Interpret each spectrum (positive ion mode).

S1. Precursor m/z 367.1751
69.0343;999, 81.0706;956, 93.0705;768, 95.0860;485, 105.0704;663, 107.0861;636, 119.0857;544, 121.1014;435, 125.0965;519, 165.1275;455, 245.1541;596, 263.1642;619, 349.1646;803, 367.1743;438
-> Ion formula C19H27O7+; adduct and structure open. (p = 0.99). Collision energy 27.5.
Annotated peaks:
- 367.1743 = C19H27O7+ precursor
- 349.1646 = C19H25O6+ loss of H2O
- 263.1642 = C16H23O3+
- 245.1541 = C16H21O2+
- 165.1275 = C11H17O+
- 125.0965 = C8H13O+
- 121.1014 = C9H13+
- 119.0857 = C9H11+
- 107.0861 = C8H11+
- 105.0704 = C8H9+
- 95.0860 = C7H11+
- 93.0705 = C7H9+
- 81.0706 = C6H9+
- 69.0343 = C4H5O+

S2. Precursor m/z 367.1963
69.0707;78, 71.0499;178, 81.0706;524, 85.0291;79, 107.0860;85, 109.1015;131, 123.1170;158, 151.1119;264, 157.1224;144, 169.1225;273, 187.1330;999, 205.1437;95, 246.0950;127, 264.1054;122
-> Ion C16H31O9+, likely [M+H]+ of C16H30O9; structure open. (p = 0.94). Collision energy 27.5.
Annotated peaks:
- 205.1437 = C10H21O4+
- 187.1330 = C10H19O3+
- 169.1225 = C10H17O2+
- 157.1224 = C9H17O2+
- 151.1119 = C10H15O+
- 123.1170 = C9H15+
- 109.1015 = C8H13+
- 107.0860 = C8H11+
- 85.0291 = C4H5O2+
- 81.0706 = C6H9+
- 71.0499 = C4H7O+
- 69.0707 = C5H9+

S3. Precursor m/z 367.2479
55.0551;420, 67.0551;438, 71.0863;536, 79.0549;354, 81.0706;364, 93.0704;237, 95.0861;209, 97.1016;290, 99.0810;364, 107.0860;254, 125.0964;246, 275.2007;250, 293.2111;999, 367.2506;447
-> Ion formula C21H35O5+; adduct and structure open. (p = 0.96). Collision energy 27.5.
Annotated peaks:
- 367.2506 = C21H35O5+ precursor
- 293.2111 = C18H29O3+ loss of C3H6O2
- 275.2007 = C18H27O2+ loss of C3H8O3
- 125.0964 = C8H13O+
- 107.0860 = C8H11+
- 99.0810 = C6H11O+
- 97.1016 = C7H13+
- 95.0861 = C7H11+
- 93.0704 = C7H9+
- 81.0706 = C6H9+
- 79.0549 = C6H7+
- 71.0863 = C5H11+
- 67.0551 = C5H7+
- 55.0551 = C4H7+

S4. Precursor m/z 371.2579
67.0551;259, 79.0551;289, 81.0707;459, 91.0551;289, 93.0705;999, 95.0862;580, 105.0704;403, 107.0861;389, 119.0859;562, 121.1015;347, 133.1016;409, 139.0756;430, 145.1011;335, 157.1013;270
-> Ion formula C24H35O3+; adduct and structure open. (p = 0.99). Collision energy 27.5.
Annotated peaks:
- 157.1013 = C12H13+
- 145.1011 = C11H13+
- 139.0756 = C8H11O2+
- 133.1016 = C10H13+
- 121.1015 = C9H13+
- 119.0859 = C9H11+
- 107.0861 = C8H11+
- 105.0704 = C8H9+
- 95.0862 = C7H11+
- 93.0705 = C7H9+
- 91.0551 = C7H7+
- 81.0707 = C6H9+
- 79.0551 = C6H7+
- 67.0551 = C5H7+

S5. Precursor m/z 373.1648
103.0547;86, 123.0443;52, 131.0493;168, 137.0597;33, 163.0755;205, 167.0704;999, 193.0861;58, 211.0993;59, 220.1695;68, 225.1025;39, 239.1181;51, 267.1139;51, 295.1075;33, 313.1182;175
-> Ion formula C21H25O6+; adduct and structure open. (p = 1.00). Collision energy 27.5.
Annotated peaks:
- 193.0861 = C11H13O3+
- 167.0704 = C9H11O3+
- 163.0755 = C10H11O2+
- 131.0493 = C9H7O+
- 123.0443 = C7H7O2+
- 103.0547 = C8H7+

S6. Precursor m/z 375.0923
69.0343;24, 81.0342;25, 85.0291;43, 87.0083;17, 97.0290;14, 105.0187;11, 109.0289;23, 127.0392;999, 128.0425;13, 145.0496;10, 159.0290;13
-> Ion formula C15H19O11+; adduct and structure open. (p = 1.00). Collision energy 27.5.
Annotated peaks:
- 127.0392 = C6H7O3+
- 85.0291 = C4H5O2+

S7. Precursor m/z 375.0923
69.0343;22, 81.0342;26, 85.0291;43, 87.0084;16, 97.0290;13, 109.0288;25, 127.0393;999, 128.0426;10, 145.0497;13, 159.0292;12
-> Ion formula C15H19O11+; adduct and structure open. (p = 1.00). Collision energy 27.5.
Annotated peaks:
- 127.0393 = C6H7O3+
- 85.0291 = C4H5O2+

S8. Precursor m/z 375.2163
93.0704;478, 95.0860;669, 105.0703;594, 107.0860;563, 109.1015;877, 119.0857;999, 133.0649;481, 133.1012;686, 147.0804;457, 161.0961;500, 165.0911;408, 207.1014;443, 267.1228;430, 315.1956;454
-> Ion formula C22H31O5+; adduct and structure open. (p = 1.00). Collision energy 27.5.
Annotated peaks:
- 315.1956 = C20H27O3+ loss of C2H4O2
- 267.1228 = C14H19O5+
- 207.1014 = C12H15O3+
- 165.0911 = C10H13O2+
- 161.0961 = C11H13O+
- 147.0804 = C10H11O+
- 133.1012 = C10H13+
- 133.0649 = C9H9O+
- 119.0857 = C9H11+
- 109.1015 = C8H13+
- 107.0860 = C8H11+
- 105.0703 = C8H9+
- 95.0860 = C7H11+
- 93.0704 = C7H9+

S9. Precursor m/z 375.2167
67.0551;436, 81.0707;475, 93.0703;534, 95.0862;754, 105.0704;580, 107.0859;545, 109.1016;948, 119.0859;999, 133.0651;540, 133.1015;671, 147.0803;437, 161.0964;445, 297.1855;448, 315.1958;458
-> Ion formula C22H31O5+; adduct and structure open. (p = 1.00). Collision energy 27.5.
Annotated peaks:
- 315.1958 = C20H27O3+ loss of C2H4O2
- 297.1855 = C20H25O2+ loss of C2H6O3
- 161.0964 = C11H13O+
- 147.0803 = C10H11O+
- 133.1015 = C10H13+
- 133.0651 = C9H9O+
- 119.0859 = C9H11+
- 109.1016 = C8H13+
- 107.0859 = C8H11+
- 105.0704 = C8H9+
- 95.0862 = C7H11+
- 93.0703 = C7H9+
- 81.0707 = C6H9+
- 67.0551 = C5H7+

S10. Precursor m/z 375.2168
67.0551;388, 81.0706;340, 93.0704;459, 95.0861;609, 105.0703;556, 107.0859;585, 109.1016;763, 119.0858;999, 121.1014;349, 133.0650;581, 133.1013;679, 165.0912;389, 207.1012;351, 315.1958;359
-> Ion formula C22H31O5+; adduct and structure open. (p = 1.00). Collision energy 27.5.
Annotated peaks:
- 315.1958 = C20H27O3+ loss of C2H4O2
- 207.1012 = C12H15O3+
- 165.0912 = C10H13O2+
- 133.1013 = C10H13+
- 133.0650 = C9H9O+
- 121.1014 = C9H13+
- 119.0858 = C9H11+
- 109.1016 = C8H13+
- 107.0859 = C8H11+
- 105.0703 = C8H9+
- 95.0861 = C7H11+
- 93.0704 = C7H9+
- 81.0706 = C6H9+
- 67.0551 = C5H7+

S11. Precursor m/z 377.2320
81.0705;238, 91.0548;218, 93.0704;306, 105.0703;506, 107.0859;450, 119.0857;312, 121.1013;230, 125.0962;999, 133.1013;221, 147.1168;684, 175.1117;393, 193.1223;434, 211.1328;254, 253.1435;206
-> Ion formula C22H33O5+; adduct and structure open. (p = 1.00). Collision energy 27.5.
Annotated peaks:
- 253.1435 = C14H21O4+
- 211.1328 = C12H19O3+
- 193.1223 = C12H17O2+
- 175.1117 = C12H15O+
- 147.1168 = C11H15+
- 133.1013 = C10H13+
- 125.0962 = C8H13O+
- 121.1013 = C9H13+
- 119.0857 = C9H11+
- 107.0859 = C8H11+
- 105.0703 = C8H9+
- 93.0704 = C7H9+
- 91.0548 = C7H7+
- 81.0705 = C6H9+

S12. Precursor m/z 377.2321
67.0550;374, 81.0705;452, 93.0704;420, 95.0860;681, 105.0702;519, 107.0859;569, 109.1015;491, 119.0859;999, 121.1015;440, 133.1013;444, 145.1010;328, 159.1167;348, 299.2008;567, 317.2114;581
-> Ion formula C22H33O5+; adduct and structure open. (p = 1.00). Collision energy 27.5.
Annotated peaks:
- 317.2114 = C20H29O3+ loss of C2H4O2
- 299.2008 = C20H27O2+ loss of C2H6O3
- 159.1167 = C12H15+
- 145.1010 = C11H13+
- 133.1013 = C10H13+
- 121.1015 = C9H13+
- 119.0859 = C9H11+
- 109.1015 = C8H13+
- 107.0859 = C8H11+
- 105.0702 = C8H9+
- 95.0860 = C7H11+
- 93.0704 = C7H9+
- 81.0705 = C6H9+
- 67.0550 = C5H7+

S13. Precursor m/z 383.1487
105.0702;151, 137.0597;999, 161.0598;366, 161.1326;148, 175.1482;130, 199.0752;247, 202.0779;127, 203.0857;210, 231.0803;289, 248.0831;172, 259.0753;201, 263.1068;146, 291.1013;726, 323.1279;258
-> Ion formula C22H23O6+; adduct and structure open. (p = 1.00). Collision energy 27.5.
Annotated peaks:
- 323.1279 = C20H19O4+ loss of C2H4O2
- 291.1013 = C19H15O3+ loss of C3H8O3
- 263.1068 = C18H15O2+
- 248.0831 = C17H12O2+•
- 231.0803 = C17H11O+
- 203.0857 = C16H11+
- 202.0779 = C16H10+•
- 199.0752 = C13H11O2+
- 161.1326 = C12H17+
- 161.0598 = C10H9O2+
- 137.0597 = C8H9O2+
- 105.0702 = C8H9+

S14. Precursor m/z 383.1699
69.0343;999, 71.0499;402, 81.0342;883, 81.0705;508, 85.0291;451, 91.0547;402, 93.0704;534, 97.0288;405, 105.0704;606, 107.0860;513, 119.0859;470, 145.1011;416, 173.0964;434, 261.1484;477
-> Ion formula C19H27O8+; adduct and structure open. (p = 0.93). Collision energy 27.5.
Annotated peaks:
- 261.1484 = C16H21O3+
- 173.0964 = C12H13O+
- 145.1011 = C11H13+
- 119.0859 = C9H11+
- 107.0860 = C8H11+
- 105.0704 = C8H9+
- 97.0288 = C5H5O2+
- 93.0704 = C7H9+
- 91.0547 = C7H7+
- 85.0291 = C4H5O2+
- 81.0705 = C6H9+
- 81.0342 = C5H5O+
- 71.0499 = C4H7O+
- 69.0343 = C4H5O+

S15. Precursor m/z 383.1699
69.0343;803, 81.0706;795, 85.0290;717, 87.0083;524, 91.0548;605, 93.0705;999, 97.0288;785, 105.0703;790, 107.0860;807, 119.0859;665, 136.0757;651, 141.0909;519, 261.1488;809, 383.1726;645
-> Ion formula C19H27O8+; adduct and structure open. (p = 0.93). Collision energy 27.5.
Annotated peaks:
- 383.1726 = C19H27O8+ precursor
- 261.1488 = C16H21O3+
- 141.0909 = C8H13O2+
- 119.0859 = C9H11+
- 107.0860 = C8H11+
- 105.0703 = C8H9+
- 97.0288 = C5H5O2+
- 93.0705 = C7H9+
- 91.0548 = C7H7+
- 87.0083 = C3H3O3+
- 85.0290 = C4H5O2+
- 81.0706 = C6H9+
- 69.0343 = C4H5O+

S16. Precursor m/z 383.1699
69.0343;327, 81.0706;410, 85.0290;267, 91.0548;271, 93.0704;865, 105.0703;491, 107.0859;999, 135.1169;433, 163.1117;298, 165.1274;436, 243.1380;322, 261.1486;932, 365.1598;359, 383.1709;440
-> Ion formula C19H27O8+; adduct and structure open. (p = 0.93). Collision energy 27.5.
Annotated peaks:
- 383.1709 = C19H27O8+ precursor
- 365.1598 = C19H25O7+ loss of H2O
- 261.1486 = C16H21O3+
- 243.1380 = C16H19O2+
- 165.1274 = C11H17O+
- 163.1117 = C11H15O+
- 135.1169 = C10H15+
- 107.0859 = C8H11+
- 105.0703 = C8H9+
- 93.0704 = C7H9+
- 91.0548 = C7H7+
- 85.0290 = C4H5O2+
- 81.0706 = C6H9+
- 69.0343 = C4H5O+

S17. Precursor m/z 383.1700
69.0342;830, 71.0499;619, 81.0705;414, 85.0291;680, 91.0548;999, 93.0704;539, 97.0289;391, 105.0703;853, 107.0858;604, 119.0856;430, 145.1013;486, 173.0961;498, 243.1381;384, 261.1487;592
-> Ion formula C19H27O8+; adduct and structure open. (p = 0.93). Collision energy 27.5.
Annotated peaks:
- 261.1487 = C16H21O3+
- 243.1381 = C16H19O2+
- 173.0961 = C12H13O+
- 145.1013 = C11H13+
- 119.0856 = C9H11+
- 107.0858 = C8H11+
- 105.0703 = C8H9+
- 97.0289 = C5H5O2+
- 93.0704 = C7H9+
- 91.0548 = C7H7+
- 85.0291 = C4H5O2+
- 81.0705 = C6H9+
- 71.0499 = C4H7O+
- 69.0342 = C4H5O+

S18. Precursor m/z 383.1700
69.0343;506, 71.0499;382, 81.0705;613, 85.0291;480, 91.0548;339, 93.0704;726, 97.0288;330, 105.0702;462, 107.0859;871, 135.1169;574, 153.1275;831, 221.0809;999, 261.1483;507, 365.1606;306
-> Ion formula C19H27O8+; adduct and structure open. (p = 0.98). Collision energy 27.5.
Annotated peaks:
- 365.1606 = C19H25O7+ loss of H2O
- 261.1483 = C16H21O3+
- 221.0809 = C12H13O4+
- 153.1275 = C10H17O+
- 135.1169 = C10H15+
- 107.0859 = C8H11+
- 105.0702 = C8H9+
- 97.0288 = C5H5O2+
- 93.0704 = C7H9+
- 91.0548 = C7H7+
- 85.0291 = C4H5O2+
- 81.0705 = C6H9+
- 71.0499 = C4H7O+
- 69.0343 = C4H5O+

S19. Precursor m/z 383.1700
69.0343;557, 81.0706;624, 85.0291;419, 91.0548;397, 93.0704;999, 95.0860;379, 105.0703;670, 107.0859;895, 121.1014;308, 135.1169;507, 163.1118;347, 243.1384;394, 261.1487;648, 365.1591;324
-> Ion formula C19H27O8+; adduct and structure open. (p = 0.93). Collision energy 27.5.
Annotated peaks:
- 365.1591 = C19H25O7+ loss of H2O
- 261.1487 = C16H21O3+
- 243.1384 = C16H19O2+
- 163.1118 = C11H15O+
- 135.1169 = C10H15+
- 121.1014 = C9H13+
- 107.0859 = C8H11+
- 105.0703 = C8H9+
- 95.0860 = C7H11+
- 93.0704 = C7H9+
- 91.0548 = C7H7+
- 85.0291 = C4H5O2+
- 81.0706 = C6H9+
- 69.0343 = C4H5O+

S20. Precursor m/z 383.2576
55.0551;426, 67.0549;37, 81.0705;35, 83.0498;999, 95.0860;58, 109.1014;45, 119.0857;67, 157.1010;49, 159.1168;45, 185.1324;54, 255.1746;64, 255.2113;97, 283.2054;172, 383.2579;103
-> Ion formula C25H35O3+; adduct and structure open. (p = 1.00). Collision energy 27.5.
Annotated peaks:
- 383.2579 = C25H35O3+ precursor
- 283.2054 = C20H27O+
- 255.2113 = C19H27+
- 255.1746 = C18H23O+
- 185.1324 = C14H17+
- 159.1168 = C12H15+
- 157.1010 = C12H13+
- 119.0857 = C9H11+
- 109.1014 = C8H13+
- 95.0860 = C7H11+
- 83.0498 = C5H7O+
- 55.0551 = C4H7+

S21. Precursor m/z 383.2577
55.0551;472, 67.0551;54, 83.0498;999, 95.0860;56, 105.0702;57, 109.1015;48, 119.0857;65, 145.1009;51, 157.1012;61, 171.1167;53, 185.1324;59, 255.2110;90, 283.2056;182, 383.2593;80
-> Ion formula C25H35O3+; adduct and structure open. (p = 1.00). Collision energy 27.5.
Annotated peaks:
- 383.2593 = C25H35O3+ precursor
- 283.2056 = C20H27O+
- 255.2110 = C19H27+
- 185.1324 = C14H17+
- 171.1167 = C13H15+
- 157.1012 = C12H13+
- 145.1009 = C11H13+
- 119.0857 = C9H11+
- 109.1015 = C8H13+
- 105.0702 = C8H9+
- 95.0860 = C7H11+
- 83.0498 = C5H7O+
- 67.0551 = C5H7+
- 55.0551 = C4H7+

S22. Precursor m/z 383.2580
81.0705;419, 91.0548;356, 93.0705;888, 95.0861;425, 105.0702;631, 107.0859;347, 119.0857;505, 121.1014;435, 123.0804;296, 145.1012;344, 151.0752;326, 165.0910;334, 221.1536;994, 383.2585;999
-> Ion C25H35O3+, likely [M+H]+ of C25H34O3; structure open. Class: Prenol lipids. (p = 0.74). Collision energy 27.5.
Structure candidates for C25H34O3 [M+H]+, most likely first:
- 5,6-epoxy-3-hydroxy-5,6-dihydro-12'-apo-beta-caroten-12'-al, CC(C=O)=CC=CC=C(C)C=CC=C(C)C=CC12OC1(C)CC(O)CC2(C)C (25%)
- CC(C=O)=CC=CC=C(C)C=CC=C(C)C=C=C1C(C)(C)CC(O)CC1(C)O (4%)
- CC(C=CC=C(C)C=CC1=C(C)C(=O)C(O)CC1(C)C)=CC=CC=C(C)CO (in silico) (3%)
- none of these (68%)
Annotated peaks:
- 383.2585 = C25H35O3+ precursor
- 221.1536 = C14H21O2+
- 165.0910 = C10H13O2+
- 151.0752 = C9H11O2+
- 145.1012 = C11H13+
- 123.0804 = C8H11O+
- 121.1014 = C9H13+
- 119.0857 = C9H11+
- 107.0859 = C8H11+
- 105.0702 = C8H9+
- 95.0861 = C7H11+
- 93.0705 = C7H9+
- 91.0548 = C7H7+
- 81.0705 = C6H9+

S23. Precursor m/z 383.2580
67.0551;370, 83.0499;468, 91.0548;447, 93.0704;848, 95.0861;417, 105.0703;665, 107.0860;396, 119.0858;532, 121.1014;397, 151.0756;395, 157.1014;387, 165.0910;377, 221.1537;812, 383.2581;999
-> Ion C25H35O3+, likely [M+H]+ of C25H34O3; structure open. Class: Prenol lipids. (p = 0.74). Collision energy 27.5.
Structure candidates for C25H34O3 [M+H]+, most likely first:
- 5,6-epoxy-3-hydroxy-5,6-dihydro-12'-apo-beta-caroten-12'-al, CC(C=O)=CC=CC=C(C)C=CC=C(C)C=CC12OC1(C)CC(O)CC2(C)C (25%)
- CC(C=O)=CC=CC=C(C)C=CC=C(C)C=C=C1C(C)(C)CC(O)CC1(C)O (4%)
- CC(C=CC=C(C)C=CC1=C(C)C(=O)C(O)CC1(C)C)=CC=CC=C(C)CO (in silico) (3%)
- none of these (68%)
Annotated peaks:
- 383.2581 = C25H35O3+ precursor
- 221.1537 = C14H21O2+
- 165.0910 = C10H13O2+
- 157.1014 = C12H13+
- 151.0756 = C9H11O2+
- 121.1014 = C9H13+
- 119.0858 = C9H11+
- 107.0860 = C8H11+
- 105.0703 = C8H9+
- 95.0861 = C7H11+
- 93.0704 = C7H9+
- 91.0548 = C7H7+
- 83.0499 = C5H7O+
- 67.0551 = C5H7+

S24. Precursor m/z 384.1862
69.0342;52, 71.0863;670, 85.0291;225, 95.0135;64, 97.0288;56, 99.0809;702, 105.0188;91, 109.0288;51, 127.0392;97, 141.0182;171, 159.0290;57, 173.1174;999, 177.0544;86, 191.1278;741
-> Ion C15H30NO10+, likely [M+NH4]+ of C15H26O10; structure open. Class: Fatty Acyls. (p = 0.97). Collision energy 27.5.
Annotated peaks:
- 191.1278 = C9H19O4+
- 177.0544 = C10H9O3+
- 173.1174 = C9H17O3+
- 159.0290 = C6H7O5+
- 141.0182 = C6H5O4+
- 127.0392 = C6H7O3+
- 109.0288 = C6H5O2+
- 105.0188 = C3H5O4+
- 99.0809 = C6H11O+
- 97.0288 = C5H5O2+
- 95.0135 = C5H3O2+
- 85.0291 = C4H5O2+
- 71.0863 = C5H11+
- 69.0342 = C4H5O+

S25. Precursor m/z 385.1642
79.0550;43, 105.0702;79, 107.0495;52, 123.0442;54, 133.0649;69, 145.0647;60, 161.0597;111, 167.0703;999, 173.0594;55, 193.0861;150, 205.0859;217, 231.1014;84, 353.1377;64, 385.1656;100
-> Ion formula C22H25O6+; adduct and structure open. (p = 0.93). Collision energy 27.5.
Annotated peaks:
- 385.1656 = C22H25O6+ precursor
- 231.1014 = C14H15O3+
- 205.0859 = C12H13O3+
- 193.0861 = C11H13O3+
- 173.0594 = C11H9O2+
- 167.0703 = C9H11O3+
- 161.0597 = C10H9O2+
- 145.0647 = C10H9O+
- 133.0649 = C9H9O+
- 123.0442 = C7H7O2+
- 107.0495 = C7H7O+
- 105.0702 = C8H9+
- 79.0550 = C6H7+

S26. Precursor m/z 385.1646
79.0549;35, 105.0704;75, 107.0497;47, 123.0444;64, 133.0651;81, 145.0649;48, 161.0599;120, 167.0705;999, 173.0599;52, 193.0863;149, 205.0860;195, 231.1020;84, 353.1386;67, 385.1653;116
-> Ion formula C22H25O6+; adduct and structure open. (p = 0.93). Collision energy 27.5.
Annotated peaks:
- 385.1653 = C22H25O6+ precursor
- 353.1386 = C21H21O5+ loss of CH4O
- 231.1020 = C14H15O3+
- 205.0860 = C12H13O3+
- 193.0863 = C11H13O3+
- 173.0599 = C11H9O2+
- 167.0705 = C9H11O3+
- 161.0599 = C10H9O2+
- 145.0649 = C10H9O+
- 133.0651 = C9H9O+
- 123.0444 = C7H7O2+
- 107.0497 = C7H7O+
- 105.0704 = C8H9+

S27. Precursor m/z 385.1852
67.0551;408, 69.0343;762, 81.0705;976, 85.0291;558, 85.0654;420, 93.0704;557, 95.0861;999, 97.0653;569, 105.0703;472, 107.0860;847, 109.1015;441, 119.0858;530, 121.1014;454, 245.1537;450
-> Ion formula C19H29O8+; adduct and structure open. (p = 0.98). Collision energy 27.5.
Annotated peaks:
- 245.1537 = C16H21O2+
- 121.1014 = C9H13+
- 119.0858 = C9H11+
- 109.1015 = C8H13+
- 107.0860 = C8H11+
- 105.0703 = C8H9+
- 97.0653 = C6H9O+
- 95.0861 = C7H11+
- 93.0704 = C7H9+
- 85.0654 = C5H9O+
- 85.0291 = C4H5O2+
- 81.0705 = C6H9+
- 69.0343 = C4H5O+
- 67.0551 = C5H7+

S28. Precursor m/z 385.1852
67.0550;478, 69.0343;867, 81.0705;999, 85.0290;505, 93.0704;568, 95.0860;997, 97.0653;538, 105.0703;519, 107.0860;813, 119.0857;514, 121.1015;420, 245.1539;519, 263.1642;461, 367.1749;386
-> Ion formula C19H29O8+; adduct and structure open. (p = 0.98). Collision energy 27.5.
Annotated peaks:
- 367.1749 = C19H27O7+ loss of H2O
- 263.1642 = C16H23O3+
- 245.1539 = C16H21O2+
- 121.1015 = C9H13+
- 119.0857 = C9H11+
- 107.0860 = C8H11+
- 105.0703 = C8H9+
- 97.0653 = C6H9O+
- 95.0860 = C7H11+
- 93.0704 = C7H9+
- 85.0290 = C4H5O2+
- 81.0705 = C6H9+
- 69.0343 = C4H5O+
- 67.0550 = C5H7+

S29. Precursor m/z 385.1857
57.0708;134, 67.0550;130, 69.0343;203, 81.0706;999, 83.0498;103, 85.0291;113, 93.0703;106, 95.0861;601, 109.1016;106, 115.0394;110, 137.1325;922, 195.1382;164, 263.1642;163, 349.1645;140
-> Ion formula C19H29O8+; adduct and structure open. (p = 0.98). Collision energy 27.5.
Annotated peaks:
- 349.1645 = C19H25O6+ loss of 2 H2O
- 263.1642 = C16H23O3+
- 195.1382 = C12H19O2+
- 137.1325 = C10H17+
- 115.0394 = C5H7O3+
- 109.1016 = C8H13+
- 95.0861 = C7H11+
- 93.0703 = C7H9+
- 85.0291 = C4H5O2+
- 83.0498 = C5H7O+
- 81.0706 = C6H9+
- 69.0343 = C4H5O+
- 67.0550 = C5H7+
- 57.0708 = C4H9+

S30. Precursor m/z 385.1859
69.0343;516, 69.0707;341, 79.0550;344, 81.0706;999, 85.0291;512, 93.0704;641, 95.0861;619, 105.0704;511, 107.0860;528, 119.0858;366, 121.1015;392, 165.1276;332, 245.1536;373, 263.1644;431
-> Ion formula C19H29O8+; adduct and structure open. (p = 0.98). Collision energy 27.5.
Annotated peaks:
- 263.1644 = C16H23O3+
- 245.1536 = C16H21O2+
- 165.1276 = C11H17O+
- 121.1015 = C9H13+
- 119.0858 = C9H11+
- 107.0860 = C8H11+
- 105.0704 = C8H9+
- 95.0861 = C7H11+
- 93.0704 = C7H9+
- 85.0291 = C4H5O2+
- 81.0706 = C6H9+
- 79.0550 = C6H7+
- 69.0707 = C5H9+
- 69.0343 = C4H5O+

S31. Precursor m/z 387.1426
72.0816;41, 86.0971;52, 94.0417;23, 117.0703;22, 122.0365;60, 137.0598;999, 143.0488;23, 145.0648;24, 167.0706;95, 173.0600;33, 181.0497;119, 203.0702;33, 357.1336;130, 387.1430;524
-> Ion formula C21H23O7+; adduct and structure open. (p = 1.00). Collision energy 27.5.
Annotated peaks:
- 387.1430 = C21H23O7+ precursor
- 357.1336 = C20H21O6+ loss of CH2O
- 181.0497 = C9H9O4+
- 167.0706 = C9H11O3+
- 137.0598 = C8H9O2+

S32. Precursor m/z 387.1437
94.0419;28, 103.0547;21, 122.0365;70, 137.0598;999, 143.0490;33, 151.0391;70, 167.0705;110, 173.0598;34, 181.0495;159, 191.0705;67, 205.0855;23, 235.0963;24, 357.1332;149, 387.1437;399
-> Ion formula C21H23O7+; adduct and structure open. (p = 1.00). Collision energy 27.5.
Annotated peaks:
- 387.1437 = C21H23O7+ precursor
- 357.1332 = C20H21O6+ loss of CH2O
- 191.0705 = C11H11O3+
- 181.0495 = C9H9O4+
- 167.0705 = C9H11O3+
- 151.0391 = C8H7O3+
- 137.0598 = C8H9O2+

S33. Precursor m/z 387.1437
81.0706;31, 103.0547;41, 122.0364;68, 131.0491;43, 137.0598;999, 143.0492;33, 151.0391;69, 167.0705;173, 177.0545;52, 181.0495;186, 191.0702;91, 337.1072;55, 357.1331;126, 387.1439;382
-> Ion formula C21H23O7+; adduct and structure open. (p = 1.00). Collision energy 27.5.
Annotated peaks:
- 387.1439 = C21H23O7+ precursor
- 357.1331 = C20H21O6+ loss of CH2O
- 337.1072 = C20H17O5+ loss of CH6O2
- 191.0702 = C11H11O3+
- 181.0495 = C9H9O4+
- 177.0545 = C10H9O3+
- 167.0705 = C9H11O3+
- 151.0391 = C8H7O3+
- 137.0598 = C8H9O2+
- 131.0491 = C9H7O+
- 103.0547 = C8H7+

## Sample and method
Species named by the depositors: Solidago canadensis
Instrument: Q Exactive
Data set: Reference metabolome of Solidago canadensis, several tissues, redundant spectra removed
